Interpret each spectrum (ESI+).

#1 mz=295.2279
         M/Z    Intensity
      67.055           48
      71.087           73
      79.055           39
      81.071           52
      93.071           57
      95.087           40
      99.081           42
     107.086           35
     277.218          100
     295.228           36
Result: Ion formula C18H31O3+; adduct and structure open. Likely class: Fatty Acyls. Estimated probability 1.00. Eluted at 4.8 min.

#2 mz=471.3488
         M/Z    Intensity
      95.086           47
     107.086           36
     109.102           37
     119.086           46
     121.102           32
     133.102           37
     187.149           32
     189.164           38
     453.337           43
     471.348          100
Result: Ion formula C30H47O4+; adduct and structure open. Likely class: Prenol lipids. Estimated probability 1.00. Eluted at 5.0 min.

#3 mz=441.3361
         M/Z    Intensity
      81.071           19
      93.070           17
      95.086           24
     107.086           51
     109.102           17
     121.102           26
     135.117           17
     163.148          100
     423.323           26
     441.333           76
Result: The ion is best explained as C29H45O3+. Eluted at 4.8 min.

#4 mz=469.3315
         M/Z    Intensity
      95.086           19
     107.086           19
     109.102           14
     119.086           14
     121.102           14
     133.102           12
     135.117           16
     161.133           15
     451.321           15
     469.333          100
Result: Ion formula C30H45O4+; adduct and structure open. Likely class: Prenol lipids. May be an in-source fragment. Estimated probability 1.00. Eluted at 5.0 min.

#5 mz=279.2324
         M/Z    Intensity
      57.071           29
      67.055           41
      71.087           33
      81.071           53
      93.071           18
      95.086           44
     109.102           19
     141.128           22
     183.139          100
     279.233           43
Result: Ion formula C18H31O2+; adduct and structure open. Estimated probability 1.00. Eluted at 5.1 min.

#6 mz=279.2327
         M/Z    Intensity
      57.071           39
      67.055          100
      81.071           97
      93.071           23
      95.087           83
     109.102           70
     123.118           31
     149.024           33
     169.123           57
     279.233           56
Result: Ion formula C18H31O2+; adduct and structure open. Likely class: Fatty Acyls. Estimated probability 1.00. Eluted at 5.0 min.

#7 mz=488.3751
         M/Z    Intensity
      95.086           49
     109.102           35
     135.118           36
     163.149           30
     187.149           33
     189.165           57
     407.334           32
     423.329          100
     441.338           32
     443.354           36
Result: Ion formula C30H50NO4+; adduct and structure open. Likely class: Prenol lipids. Estimated probability 1.00. Eluted at 5.0 min.

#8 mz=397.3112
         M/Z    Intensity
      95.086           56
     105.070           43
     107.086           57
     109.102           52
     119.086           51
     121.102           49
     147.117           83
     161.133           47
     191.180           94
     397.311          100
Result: Ion formula C27H41O2+; adduct and structure open. Estimated probability 0.99. Eluted at 5.0 min.

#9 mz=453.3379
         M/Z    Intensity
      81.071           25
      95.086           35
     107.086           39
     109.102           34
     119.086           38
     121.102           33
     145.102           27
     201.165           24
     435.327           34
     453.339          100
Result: Ion formula C30H45O3+; adduct and structure open. Likely class: Prenol lipids. Estimated probability 1.00. Eluted at 5.1 min.

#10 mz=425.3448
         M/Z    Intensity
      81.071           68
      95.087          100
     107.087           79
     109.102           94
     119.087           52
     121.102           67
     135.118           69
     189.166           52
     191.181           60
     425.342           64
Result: Ion formula C29H45O2+; adduct and structure open. Estimated probability 0.99. Eluted at 4.9 min.
Structure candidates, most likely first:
- CC(=O)C1CCC2(C=O)CCC3(C)C(CCC4C5(C)CCC(O)C(C)(C)C5CCC43C)C12 as [M+H-H2O]+, p=10%
- C=C(C)C1CCC2(C=O)CCC3(C)C(CCC4C5(C)CCC(=O)C(C)C5CCC43C)C12 as [M+H]+, p=7%
- none of these, p=83%

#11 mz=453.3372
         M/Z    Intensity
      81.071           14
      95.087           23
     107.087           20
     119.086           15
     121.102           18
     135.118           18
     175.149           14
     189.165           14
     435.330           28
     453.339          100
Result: Ion formula C30H45O3+; adduct and structure open. Likely class: Prenol lipids. Estimated probability 1.00. Eluted at 5.1 min.

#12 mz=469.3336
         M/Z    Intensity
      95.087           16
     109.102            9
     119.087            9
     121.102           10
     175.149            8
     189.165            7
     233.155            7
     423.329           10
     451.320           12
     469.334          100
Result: Ion formula C30H45O4+; adduct and structure open. Likely class: Prenol lipids. May be an in-source fragment. Estimated probability 1.00. Eluted at 5.0 min.

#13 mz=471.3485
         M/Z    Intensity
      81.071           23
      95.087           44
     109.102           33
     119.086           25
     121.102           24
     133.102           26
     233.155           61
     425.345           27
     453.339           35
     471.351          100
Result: Ion formula C30H47O4+; adduct and structure open. Estimated probability 1.00. Eluted at 5.1 min.

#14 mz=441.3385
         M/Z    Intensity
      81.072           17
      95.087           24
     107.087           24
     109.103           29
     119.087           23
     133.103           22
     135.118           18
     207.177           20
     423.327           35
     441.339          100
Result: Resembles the [M+H]+ spectrum of a known compound (CC(=CCCC(C)C1CCC2(C)C3=CCC4C(C)(C)C(=O)CCC4(C)C3CCC12C)C(=O)O, m/z 455.3520); the precursor differs by -CH2. 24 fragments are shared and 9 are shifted. So [M+H]+ of C29H44O3. Reads as one CH2 fewer (demethylated form or lower homolog). The link is tentative. Eluted at 4.9 min.

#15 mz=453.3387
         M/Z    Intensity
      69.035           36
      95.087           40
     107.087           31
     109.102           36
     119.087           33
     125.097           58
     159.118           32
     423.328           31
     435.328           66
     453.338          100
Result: Ion formula C30H45O3+; adduct and structure open. Estimated probability 0.99. Eluted at 4.8 min.

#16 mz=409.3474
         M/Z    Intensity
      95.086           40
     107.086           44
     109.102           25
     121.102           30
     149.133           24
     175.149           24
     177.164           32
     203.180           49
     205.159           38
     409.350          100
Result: Ion formula C29H45O+; adduct and structure open. Likely class: Prenol lipids. Estimated probability 0.99. Eluted at 4.7 min.

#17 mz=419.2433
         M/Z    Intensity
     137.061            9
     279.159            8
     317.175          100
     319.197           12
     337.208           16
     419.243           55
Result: C22H36NaO6+; most likely C22H36O6 as [M+Na]+. No structure assigned. Estimated probability 0.95. Eluted at 4.9 min.

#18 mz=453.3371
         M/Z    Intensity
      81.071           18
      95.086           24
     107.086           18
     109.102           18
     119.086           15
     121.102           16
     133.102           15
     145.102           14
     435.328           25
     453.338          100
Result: Ion formula C30H45O3+; adduct and structure open. Likely class: Prenol lipids. Estimated probability 1.00. Eluted at 5.0 min.

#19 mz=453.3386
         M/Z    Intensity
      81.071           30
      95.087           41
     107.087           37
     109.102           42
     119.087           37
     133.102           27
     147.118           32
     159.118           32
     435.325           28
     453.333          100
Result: Unknown. Eluted at 4.8 min.

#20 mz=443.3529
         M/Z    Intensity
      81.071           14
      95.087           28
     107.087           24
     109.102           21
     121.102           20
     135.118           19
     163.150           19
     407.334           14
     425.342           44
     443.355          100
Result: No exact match. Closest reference: Deoxycholic acid, CC(CCC(=O)O)C1CCC2C3CCC4CC(O)CCC4(C)C3CC(O)C12C ([M+H-H2O]+ 375.2894), shifted by +68.0626 (+C5H8). (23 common, 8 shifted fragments) Ion formula C29H47O3+. The link is tentative. Eluted at 5.1 min.

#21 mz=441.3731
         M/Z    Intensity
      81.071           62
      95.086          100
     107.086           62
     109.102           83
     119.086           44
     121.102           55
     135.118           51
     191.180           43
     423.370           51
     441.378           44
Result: C30H49O2+; most likely C30H48O2 as [M+H]+. No structure assigned. Likely class: Prenol lipids. Estimated probability 0.84. Eluted at 5.0 min.
Structure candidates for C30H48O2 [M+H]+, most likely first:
- allobetulone, CC1(C)CCC23CCC4(C)C(CCC5C6(C)CCC(=O)C(C)(C)C6CCC54C)C2C1OC3, p=8%
- Canophyllal, CC1C(=O)CCC2C1(C)CCC1C2(C)CCC2(C)C3CC(C)(C)CCC3(C=O)CCC12C, p=6%
- none of these, p=86%

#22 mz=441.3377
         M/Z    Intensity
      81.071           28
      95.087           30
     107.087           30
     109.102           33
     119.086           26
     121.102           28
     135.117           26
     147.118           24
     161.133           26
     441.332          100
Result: Level 3: related to the [M+H]+ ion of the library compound, CC(=CCCC(C)C1CCC2(C)C3=CCC4C(C)(C)C(=O)CCC4(C)C3CCC12C)C(=O)O, with -CH2 (-14.0157 Da). 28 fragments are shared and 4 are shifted. Formula C29H44O3, [M+H]+. Suggests one CH2 fewer (demethylated form or lower homolog). The formula is firmer than the structure. Eluted at 4.8 min.

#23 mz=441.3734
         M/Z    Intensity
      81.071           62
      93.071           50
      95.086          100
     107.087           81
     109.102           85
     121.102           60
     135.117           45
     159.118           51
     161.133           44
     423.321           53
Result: C30H49O2+; most likely C30H48O2 as [M+H]+. No structure assigned. Likely class: Prenol lipids. Estimated probability 0.83. Eluted at 5.1 min.
Structure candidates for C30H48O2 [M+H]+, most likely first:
- allobetulone, CC1(C)CCC23CCC4(C)C(CCC5C6(C)CCC(=O)C(C)(C)C6CCC54C)C2C1OC3, p=8%
- Canophyllal, CC1C(=O)CCC2C1(C)CCC1C2(C)CCC2(C)C3CC(C)(C)CCC3(C=O)CCC12C, p=6%
- none of these, p=86%

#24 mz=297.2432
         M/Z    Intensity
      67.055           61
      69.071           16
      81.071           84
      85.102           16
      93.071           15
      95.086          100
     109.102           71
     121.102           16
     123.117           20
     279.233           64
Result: Ion formula C18H33O3+; adduct and structure open. Estimated probability 1.00. Eluted at 5.0 min.

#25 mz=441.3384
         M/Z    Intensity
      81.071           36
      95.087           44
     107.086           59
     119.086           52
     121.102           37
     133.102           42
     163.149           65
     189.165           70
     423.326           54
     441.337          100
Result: Ion formula C29H45O3+; adduct and structure open. Likely class: Prenol lipids. Estimated probability 1.00. Eluted at 5.0 min.

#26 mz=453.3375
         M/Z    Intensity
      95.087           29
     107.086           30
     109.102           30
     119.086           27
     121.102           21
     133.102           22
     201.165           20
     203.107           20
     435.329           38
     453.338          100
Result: Ion formula C30H45O3+; adduct and structure open. Likely class: Prenol lipids. Estimated probability 1.00. Eluted at 5.0 min.

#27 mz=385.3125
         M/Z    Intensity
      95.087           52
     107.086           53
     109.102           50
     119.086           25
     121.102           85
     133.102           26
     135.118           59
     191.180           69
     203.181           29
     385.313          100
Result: Ion formula C26H41O2+; adduct and structure open. Likely class: Steroids and steroid derivatives. Estimated probability 1.00. Eluted at 5.0 min.

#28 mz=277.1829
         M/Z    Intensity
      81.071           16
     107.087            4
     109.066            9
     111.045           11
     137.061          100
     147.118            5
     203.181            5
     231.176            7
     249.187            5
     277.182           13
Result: Ion formula C17H25O3+; adduct and structure open. Estimated probability 1.00. Eluted at 4.9 min.

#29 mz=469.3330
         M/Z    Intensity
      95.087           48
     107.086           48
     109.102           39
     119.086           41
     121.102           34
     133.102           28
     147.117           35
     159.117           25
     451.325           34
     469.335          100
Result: C30H45O4+; most likely C30H44O4 as [M+H]+. No structure assigned. Likely class: Prenol lipids. Estimated probability 0.81. Eluted at 4.8 min.

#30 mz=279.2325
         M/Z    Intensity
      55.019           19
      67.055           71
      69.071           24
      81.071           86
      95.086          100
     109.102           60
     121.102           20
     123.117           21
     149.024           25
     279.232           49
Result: Ion formula C18H31O2+; adduct and structure open. Likely class: Fatty Acyls. Estimated probability 1.00. Eluted at 5.0 min.

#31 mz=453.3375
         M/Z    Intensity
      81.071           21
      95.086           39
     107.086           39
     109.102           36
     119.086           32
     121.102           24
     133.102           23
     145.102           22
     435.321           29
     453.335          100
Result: Ion formula C30H45O3+; adduct and structure open. Likely class: Prenol lipids. Estimated probability 1.00. Eluted at 4.7 min.

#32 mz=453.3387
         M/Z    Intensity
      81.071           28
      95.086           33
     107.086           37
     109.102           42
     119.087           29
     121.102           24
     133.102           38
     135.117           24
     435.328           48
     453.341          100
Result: Ion formula C30H45O3+; adduct and structure open. Estimated probability 1.00. Eluted at 4.8 min.

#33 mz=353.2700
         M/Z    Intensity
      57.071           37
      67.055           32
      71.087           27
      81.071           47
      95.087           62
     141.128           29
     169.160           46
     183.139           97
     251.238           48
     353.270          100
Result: Ion formula C21H37O4+; adduct and structure open. Estimated probability 1.00. Eluted at 4.8 min.

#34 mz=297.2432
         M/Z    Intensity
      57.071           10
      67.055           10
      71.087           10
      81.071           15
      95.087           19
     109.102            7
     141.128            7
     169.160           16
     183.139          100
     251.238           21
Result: Ion formula C18H33O3+; adduct and structure open. Estimated probability 0.99. Eluted at 5.1 min.

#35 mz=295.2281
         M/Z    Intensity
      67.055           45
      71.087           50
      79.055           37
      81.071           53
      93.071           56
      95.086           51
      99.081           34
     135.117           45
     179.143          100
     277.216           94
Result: Best ion formula, uncertain: C18H31O3+. Estimated probability 0.80. Eluted at 4.7 min.

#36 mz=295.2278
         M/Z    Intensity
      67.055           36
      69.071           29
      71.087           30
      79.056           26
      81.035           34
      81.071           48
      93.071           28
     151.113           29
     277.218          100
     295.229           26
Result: Ion formula C18H31O3+; adduct and structure open. Estimated probability 1.00. Eluted at 4.8 min.

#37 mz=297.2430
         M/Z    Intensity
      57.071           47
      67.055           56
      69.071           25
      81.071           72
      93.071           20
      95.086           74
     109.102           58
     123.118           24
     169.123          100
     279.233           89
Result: Ion formula C18H33O3+; adduct and structure open. Estimated probability 1.00. Eluted at 5.0 min.

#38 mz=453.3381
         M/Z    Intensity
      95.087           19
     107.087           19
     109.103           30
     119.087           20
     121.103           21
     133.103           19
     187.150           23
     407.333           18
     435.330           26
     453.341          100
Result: Ion formula C30H45O3+; adduct and structure open. Likely class: Prenol lipids. Estimated probability 1.00. Eluted at 4.9 min.

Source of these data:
Organism or sample type: Tabernaemontana coffeoides
MS platform: Q Exactive
Method: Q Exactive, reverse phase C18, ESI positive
Material: leaves
Extract: ethyl acetate (100%)
Title: sdiv ecometabolomics toydataset
Repository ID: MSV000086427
